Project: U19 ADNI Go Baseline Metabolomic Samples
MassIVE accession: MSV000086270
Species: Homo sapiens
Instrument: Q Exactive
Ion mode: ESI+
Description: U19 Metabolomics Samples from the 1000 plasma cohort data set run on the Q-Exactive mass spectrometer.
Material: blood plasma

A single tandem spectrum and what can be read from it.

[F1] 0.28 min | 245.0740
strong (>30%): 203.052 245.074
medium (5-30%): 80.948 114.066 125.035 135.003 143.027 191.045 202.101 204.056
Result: Likely formula C7H14N2O6 ([M+Na]+, ion C7H14N2NaO6+). Another ion of the same compound would help confirm this.
Peak assignments: m/z 125.035 C5H5N2O2+ | m/z 135.003 C2H3N2O5+ | m/z 203.052 C6H12NaO6+ (CH2N2 lost) | m/z 245.074 precursor
